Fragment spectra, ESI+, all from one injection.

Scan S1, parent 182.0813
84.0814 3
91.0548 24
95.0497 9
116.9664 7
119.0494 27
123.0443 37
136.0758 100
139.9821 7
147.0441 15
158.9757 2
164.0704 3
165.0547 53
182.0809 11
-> Neutral formula C9H11NO3 ([M+H]+); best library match Tyrosine, SMILES NC(Cc1ccc(O)cc1)C(=O)O. Belongs to Organic acids and derivatives / Carboxylic acids and derivatives. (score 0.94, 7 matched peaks). Retention time: 0.4 min.
Peak formulas, by exact mass: 91.0548 = C7H7+ (C2H5NO3 lost); 95.0497 = C6H7O+ (C3H5NO2 lost); 119.0494 = C8H7O+ (CH5NO2 lost); 123.0443 = C7H7O2+ (C2H5NO lost); 136.0758 = C8H10NO+ (CH2O2 lost); 147.0441 = C9H7O2+ (H2O + NH3 lost); 165.0547 = C9H9O3+ (NH3 lost); 182.0809 = precursor

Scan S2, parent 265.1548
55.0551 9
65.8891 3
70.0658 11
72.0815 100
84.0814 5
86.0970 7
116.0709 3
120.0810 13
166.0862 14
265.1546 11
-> C14H20N2O3, seen as [M+H]+. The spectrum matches Valylphenylalanine, CC(C)C(N)C(=O)NC(Cc1ccccc1)C(=O)O (MSI level 2). Belongs to Carboxylic acids and derivatives. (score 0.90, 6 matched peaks). Retention time: 1.8 min.
Peak formulas, by exact mass: 55.0551 = C4H7+; 70.0658 = C4H8N+ (C10H13NO3 lost); 72.0815 = C4H10N+ valine immonium; 84.0814 = C5H10N+ (C9H11NO3 lost); 86.0970 = C5H12N+ (C9H9NO3 lost); 116.0709 = C5H10NO2+ (C9H11NO lost); 120.0810 = C8H10N+ phenylalanine immonium; 166.0862 = C9H12NO2+ (piece *NC(Cc1ccccc1)C(=O)O); 265.1546 = precursor

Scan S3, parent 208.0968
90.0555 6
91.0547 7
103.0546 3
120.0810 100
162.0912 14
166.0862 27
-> Neutral formula C11H13NO3 ([M+H]+); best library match N-acetylphenylalanine, SMILES CC(=O)NC(Cc1ccccc1)C(=O)O. Compound class: Organic acids and derivatives > Carboxylic acids and derivatives. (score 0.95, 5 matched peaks). Retention time: 2.0 min.
Peak formulas, by exact mass: 103.0546 = C8H7+ (C3H7NO3 lost); 120.0810 = C8H10N+ phenylalanine immonium; 162.0912 = C10H12NO+ (CH2O2 lost); 166.0862 = C9H12NO2+ (C2H2O lost)

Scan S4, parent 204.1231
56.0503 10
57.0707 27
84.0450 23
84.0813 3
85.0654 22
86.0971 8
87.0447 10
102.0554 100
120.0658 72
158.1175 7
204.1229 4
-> Neutral formula C9H17NO4 ([M+H]+); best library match Thr-C5:0, SMILES CCCCC(=O)NC(C(=O)O)C(C)O. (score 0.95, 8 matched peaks). Retention time: 2.1 min.
Peak formulas, by exact mass: 56.0503 = C3H6N+ (C6H12O4 lost); 57.0707 = C4H9+ (piece *CCCC); 84.0450 = C4H6NO+ (C5H12O3 lost); 85.0654 = C5H9O+ (piece *C(=O)CCCC); 87.0447 = C4H7O2+ (C5H11NO2 lost); 102.0554 = C4H8NO2+ (C5H10O2 lost); 120.0658 = C4H10NO3+ (piece *NC(C(=O)O)C(C)O); 204.1229 = precursor

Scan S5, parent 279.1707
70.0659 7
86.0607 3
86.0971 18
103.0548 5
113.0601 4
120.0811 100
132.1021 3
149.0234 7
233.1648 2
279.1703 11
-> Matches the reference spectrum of H-Phe-Leu-OH. Formula C15H22N2O3, ion [M+H]+, structure CC(C)CC(NC(=O)C(N)Cc1ccccc1)C(=O)O. Could also be Phenylalanylisoleucine (CCC(C)C(NC(=O)C(N)Cc1ccccc1)C(=O)O). Class: Carboxylic acids and derivatives. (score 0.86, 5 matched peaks). Retention time: 2.1 min.
Peak formulas, by exact mass: 70.0659 = C4H8N+; 86.0971 = C5H12N+ (C10H11NO3 lost); 103.0548 = C8H7+ (C7H16N2O3 lost); 120.0811 = C8H10N+ (C7H13NO3 lost); 132.1021 = C6H14NO2+ (C9H9NO lost); 233.1648 = C14H21N2O+ (CH2O2 lost); 279.1703 = precursor

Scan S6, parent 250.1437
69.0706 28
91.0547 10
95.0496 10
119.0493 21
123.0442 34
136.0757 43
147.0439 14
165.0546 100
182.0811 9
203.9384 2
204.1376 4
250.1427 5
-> Level 3: C14H19NO3 | [M+H]+ | C(c1ccc(O)cc1)C(NC1CCCC1)C(=O)O or isomer. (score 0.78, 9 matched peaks). Retention time: 2.5 min.
Peak formulas, by exact mass: 69.0706 = C5H9+ (C9H11NO3 lost); 91.0547 = C7H7+ (C7H13NO3 lost); 119.0493 = C8H7O+ (C6H13NO2 lost); 123.0442 = C7H7O2+ (C7H13NO lost); 136.0757 = C8H10NO+ (C6H10O2 lost); 147.0439 = C9H7O2+ (C5H13NO lost); 165.0546 = C9H9O3+ (C5H11N lost); 182.0811 = C9H12NO3+ (C5H8 lost); 250.1427 = precursor

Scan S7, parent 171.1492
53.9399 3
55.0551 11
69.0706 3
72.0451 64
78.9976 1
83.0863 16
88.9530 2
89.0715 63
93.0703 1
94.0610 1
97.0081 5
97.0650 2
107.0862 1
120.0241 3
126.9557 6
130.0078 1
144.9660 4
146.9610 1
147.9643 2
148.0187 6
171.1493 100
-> No annotation. Retention time: 2.8 min.

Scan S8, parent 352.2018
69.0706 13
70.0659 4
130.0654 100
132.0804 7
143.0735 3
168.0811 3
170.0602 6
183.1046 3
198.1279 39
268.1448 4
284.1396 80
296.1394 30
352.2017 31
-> [M+H]+, C21H25N3O2, C=CC(C)(C)c1[nH]c2ccccc2c1CC1NC(=O)C2CCCN2C1=O, Deoxybrevianamide E [level 2] Alternative with the same formula: Tryprostatin B (CC(C)=CCc1[nH]c2ccccc2c1CC1NC(=O)C2CCCN2C1=O). Compound class: Organic acids and derivatives > Carboxylic acids and derivatives. Retention time: 3.2 min.
Peak formulas, by exact mass: 69.0706 = C5H9+; 130.0654 = C9H8N+; 132.0804 = C9H10N+; 170.0602 = C11H8NO+ (C10H18N2O lost); 198.1279 = C14H16N+ (C7H10N2O2 lost); 268.1448 = C16H18N3O+ (C5H8O lost); 284.1396 = C16H18N3O2+ (C5H8 lost); 296.1394 = C17H18N3O2+ (C4H8 lost); 352.2017 = precursor

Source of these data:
Organism or sample type: Penicillium viridicatum
Instrument: Q Exactive Plus
Preparation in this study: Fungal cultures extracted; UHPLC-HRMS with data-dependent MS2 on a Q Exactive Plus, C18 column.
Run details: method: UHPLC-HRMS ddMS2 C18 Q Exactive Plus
Data set: environmental fungi dataset 01
Repository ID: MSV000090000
